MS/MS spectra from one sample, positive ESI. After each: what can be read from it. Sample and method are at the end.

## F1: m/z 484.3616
Top, > 60 %: m/z 413.3033 [C27H41O3+ loss of H9NO3]
High, 25–60 %: m/z 253.1927 [C19H25+]; 431.3131 [C27H43O4+ loss of 2 H2O + NH3]; 395.2946 [C27H39O2+ loss of H11NO4]; 161.1275
Mid, 5–25 %: m/z 201.1610 [C15H21+]; 414.3085; 215.1772 [C16H23+]; 159.1125; 133.0963; 126.0175; 213.1564; 147.1118; 157.0826 [C8H13O3+]; 211.1508; 199.1409; 175.1418; 339.2686 [C24H35O+]; 369.3132 [C26H41O+]; 145.0961; 227.1722; 187.1471 [C14H19+]; 229.1533; 185.1251; 396.2913; 173.1306 [C13H17+]; 208.0621; 135.1104
Interpretation: Ion formula C27H50NO6+; adduct and structure open. Likely class: Steroids and steroid derivatives. tR 5.1 min.

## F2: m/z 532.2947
Top, > 60 %: m/z 335.2343; 126.0166 [C5H4NO3+]
High, 25–60 %: m/z 460.2512 [C26H38NO4S+ loss of H8O4]; 353.2443; 462.2667; 208.0612 [C7H14NO4S+]; 147.9985; 227.1397 [C16H19O+]; 478.2612 [C26H40NO5S+ loss of 3 H2O]; 336.2413; 337.2462 [C24H33O+]; 255.2094; 253.1927 [C19H25+]
Mid, 5–25 %: m/z 253.1557 [C18H21O+]; 159.1142 [C12H15+]; 317.2254; 479.2633 [C23H43O8S+ loss of C3H3N]; 461.2598; 213.1600 [C16H21+]; 496.2697 [C26H42NO6S+ loss of 2 H2O]; 199.1453 [C15H19+]; 211.1459 [C16H19+]; 271.2009 [C19H27O+]; 185.1284; 197.1299 [C15H17+]; 307.2421; 354.2478; 319.2341
Interpretation: C26H46NO8S+; most likely C26H45NO8S as [M+H]+. No structure assigned. Likely class: Steroids and steroid derivatives. tR 4.0 min.
Ranked candidates for C26H45NO8S [M+H]+: 5% CC(CCC(=O)NCCS(=O)(=O)O)C1CCC2C3C(O)CC4C(O)C(O)CCC4(C)C3CC(O)C12C; 4% CC(CCC(=O)NCCS(=O)(=O)O)C1CCC2C3C(O)C(O)C4CC(O)CCC4(C)C3CC(O)C12C (in silico); 4% CC(CCC(=O)NCCS(=O)(=O)O)C1CCC2(O)C3C(O)CC4CC(O)CC(O)C4(C)C3CCC12C; 87% other

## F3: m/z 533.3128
Top, > 60 %: m/z 399.3231 [C24H47O2S+]; 253.1938
High, 25–60 %: m/z 381.3102; 400.3261
Mid, 5–25 %: m/z 382.3175; 417.3382 [C24H49O3S+]; 281.2230 [C21H29+]; 255.2074 [C19H27+]; 227.1773 [C17H23+]; 199.1451 [C15H19+]; 157.0982 [C12H13+]; 159.1112; 109.0957; 213.1630; 208.0605; 256.2114; 223.0597; 254.2015; 201.1599 [C15H21+]; 171.1142 [C13H15+]; 161.1285; 133.0954; 363.2989; 215.1749 [C16H23+]; 173.1292 [C13H17+]; 531.3134; 135.1138 [C10H15+]; 418.3323
Interpretation: C27H48O8S, [M+H]+: CC(CCCC(C)(O)COS(=O)(=O)O)C1CCC2C3C(O)CC4CC(O)CCC4(C)C3CC(O)C12C or an isomer (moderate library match). Belongs to Lipids and lipid-like molecules / Steroids and steroid derivatives. tR 4.7 min.

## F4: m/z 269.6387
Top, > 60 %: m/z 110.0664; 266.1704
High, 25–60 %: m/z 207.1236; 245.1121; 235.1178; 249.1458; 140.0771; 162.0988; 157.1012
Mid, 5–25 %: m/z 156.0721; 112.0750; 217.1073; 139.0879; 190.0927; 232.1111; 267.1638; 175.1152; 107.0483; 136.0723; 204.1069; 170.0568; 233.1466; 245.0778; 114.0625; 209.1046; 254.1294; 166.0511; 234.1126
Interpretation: No annotation. tR 3.5 min.

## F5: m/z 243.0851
Top, > 60 %: m/z 172.0836 [C10H10N3+ loss of C2HNO2]; 216.0745 [C11H10N3O2+ loss of HCN]
High, 25–60 %: m/z 243.0856 [precursor]; 198.0624 [C11H8N3O+ loss of CH3NO]
Mid, 5–25 %: m/z 170.0668; 217.0790; 173.0874; 145.0722; 200.0780 [C11H10N3O+ loss of HNCO]; 199.0627; 190.0965; 110.0674; 118.0605
Low, ≤ 5 %: m/z 130.0607; 157.0622; 197.0803 [C11H9N4+ loss of CH2O2]
Interpretation: lumichrome, Cc1cc2nc3[nH]c(=O)[nH]c(=O)c3nc2cc1C; C12H10N4O2, [M+H]+. No standard was run. Likely class: Pteridines and derivatives. tR 3.4 min.
Ranked candidates for C12H10N4O2 [M+H]+: 91% lumichrome, Cc1cc2nc3[nH]c(=O)[nH]c(=O)c3nc2cc1C; 9% other

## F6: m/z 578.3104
Top, > 60 %: m/z 542.2905; 148.0000
High, 25–60 %: m/z 543.2925; 544.2985
Mid, 5–25 %: m/z 526.2886; 504.3102; 417.2791; 524.2792; 560.2996 [C29H47NNaO6S+ loss of H2O]; 505.3130; 126.0163; 562.3176; 525.2825; 379.2949; 258.0384; 522.3217; 538.2565; 204.0221; 175.1425
Low, ≤ 5 %: m/z 545.3002; 435.2877; 349.2815; 321.2530
Interpretation: C29H49NNaO7S+; most likely C29H49NO7S as [M+Na]+. No structure assigned. Likely class: Steroids and steroid derivatives. tR 5.0 min.

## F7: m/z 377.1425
Top, > 60 %: m/z 243.0861
Mid, 5–25 %: m/z 377.1419 [precursor]; 244.0874; 172.0836 [C10H10N3+]; 216.0717
Low, ≤ 5 %: m/z 120.0755 [C3H10N3O2+]
Interpretation: Riboflavin, Cc1cc2nc3c(=O)[nH]c(=O)nc-3n(CC(O)C(O)C(O)CO)c2cc1C; C17H20N4O6, [M+H]+. No standard was run. Likely class: Pteridines and derivatives. tR 2.7 min.
Ranked candidates for C17H20N4O6 [M+H]+: 92% Riboflavin, Cc1cc2nc3c(=O)[nH]c(=O)nc-3n(CC(O)C(O)C(O)CO)c2cc1C; 8% other

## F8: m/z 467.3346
Top, > 60 %: m/z 413.3013 [C27H41O3+ loss of 3 H2O]; 253.1912 [C19H25+]
High, 25–60 %: m/z 213.1597 [C16H21+]; 395.2924 [C27H39O2+ loss of H8O4]; 159.1138 [C12H15+]; 145.0973; 161.1289; 414.3077; 147.1123; 227.1760 [C17H23+]; 215.1779 [C16H23+]; 157.0849 [C8H13O3+]
Mid, 5–25 %: m/z 201.1621 [C15H21+]; 171.1139 [C13H15+]; 199.1444 [C15H19+]; 133.0970; 255.2044; 173.1301 [C13H17+]; 241.1904 [C18H25+]; 187.1437; 211.1458 [C16H19+]; 107.0802; 135.1121; 149.1292 [C11H17+]; 281.2199; 254.1999; 231.1704; 369.3116 [C26H41O+ loss of CH6O5]
Interpretation: Neutral formula C27H46O6 ([M+H]+); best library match Varanic acid, SMILES CC(CCC(O)C(C)C(=O)O)C1CCC2C3C(O)CC4CC(O)CCC4(C)C3CC(O)C12C. Class: Steroids and steroid derivatives. tR 5.1 min.

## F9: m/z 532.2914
Top, > 60 %: m/z 460.2517 [C26H38NO4S+ loss of H8O4]; 335.2337; 199.1790
High, 25–60 %: m/z 208.0587 [C10H10NO4+]; 448.2530; 478.2551 [C26H40NO5S+ loss of 3 H2O]; 461.2553; 126.0192 [C2H8NO3S+]; 227.1733
Mid, 5–25 %: m/z 229.1514; 336.2387; 479.2560; 199.1498 [C12H23S+]; 200.1778; 171.1087; 286.1325; 114.0615; 187.1080 [C13H15O+]; 304.1330 [C13H22NO7+]; 159.1116; 197.1286 [C15H17+]; 132.0978; 244.1740; 247.1266; 229.1093; 251.1445; 263.1295 [C12H23O4S+]; 225.1642 [C14H25S+]
Interpretation: Ion formula C26H46NO8S+; adduct and structure open. Likely class: Steroids and steroid derivatives. tR 3.6 min.
Ranked candidates for C26H45NO8S [M+H]+: 10% CC(CCC(=O)NCCS(=O)(=O)O)C1CCC2C3C(O)CC4C(O)C(O)CCC4(C)C3CC(O)C12C; 6% CC(CCC(=O)NCCS(=O)(=O)O)C1CCC2(O)C3C(O)CC4CC(O)CC(O)C4(C)C3CCC12C; 84% other

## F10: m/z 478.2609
Top, > 60 %: m/z 353.2442; 217.1569 [C15H21O+]; 335.2331; 126.0170 [C5H4NO3+]
High, 25–60 %: m/z 208.0609 [C7H14NO4S+]; 478.2590 [precursor]; 199.1443 [C15H19+]; 175.1088 [C12H15O+]; 177.1246 [C12H17O+]; 161.0927 [C11H13O+]; 175.1436; 211.1451 [C16H19+]; 189.1236 [C13H17O+]; 354.2505
Mid, 5–25 %: m/z 342.1697; 157.0957; 163.1074; 159.1118; 460.2472 [C26H38NO4S+ loss of H2O]; 185.1290 [C14H17+]; 147.1105; 229.1534; 173.1310 [C13H17+]; 133.0966; 197.1287 [C15H17+]; 173.0937 [C12H13O+]; 135.1124; 257.1864 [C18H25O+]
Interpretation: C26H40NO5S+; most likely C26H39NO5S as [M+H]+. No structure assigned. Likely class: Steroids and steroid derivatives. tR 4.9 min.
Ranked candidates: 17% CC(CCC(=O)NCCS(=O)(=O)O)C1CCC2C3C=CC4=CC(=O)CCC4(C)C3CCC12C as [M+H]+ (in silico); 6% CC(CCC(=O)NCCS(=O)(=O)O)C1CCC2C3C(O)CC4=CC(=O)CCC4(C)C3CCC12C as [M+H-H2O]+; 77% other

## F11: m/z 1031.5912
Top, > 60 %: m/z 462.2660
High, 25–60 %: m/z 516.2980; 498.2874; 480.2767; 463.2694
Mid, 5–25 %: m/z 337.2506; 517.3018; 499.2903; 481.2804; 208.0615 [C7H14NO4S+]; 464.2675; 1031.5945
Low, ≤ 5 %: m/z 518.2994
Interpretation: Ion formula C52H91N2O14S2+; adduct and structure open. Likely class: Steroids and steroid derivatives. tR 4.1 min.

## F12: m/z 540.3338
Top, > 60 %: m/z 504.3100 [C29H46NO4S+ loss of 2 H2O]; 379.2964
High, 25–60 %: m/z 145.0980 [C11H13+]; 253.1945; 159.1103; 126.0167 [C5H4NO3+]; 213.1616 [C16H21+]; 250.1098 [C10H20NO4S+]; 199.1457 [C15H19+]; 227.1772 [C17H23+]; 241.1921 [C18H25+]; 505.3133
Mid, 5–25 %: m/z 185.1302 [C14H17+]; 175.1482; 173.1306 [C13H17+]; 171.1115; 380.2923; 147.1133; 269.1892; 187.1422; 157.1005 [C12H13+]; 161.1306 [C12H17+]; 201.1625 [C15H21+]; 255.2121 [C16H31S+]; 351.3055 [C23H43S+]; 143.0838; 231.1726; 394.1987 [C21H32NO4S+]
Interpretation: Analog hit: Taurocholic acid | CC(CCC(O)=NCCS(=O)(=O)O)C1CCC2C3C(O)CC4CC(O)CCC4(C)C3CC(O)C12C | [M+H-H2O]+ | delta +42.0470 | +C3H6. Ion formula C29H50NO6S+. Treat the relationship as a lead only. tR 4.9 min.

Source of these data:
Source given for the study: animalia
Acquired on: maXis
Preparation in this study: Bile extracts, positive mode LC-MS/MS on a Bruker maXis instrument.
Method: positive mode LC-MS/MS, maXis
Material: bile
Data set: Bile Extracts from over 1600 animals Positive mode
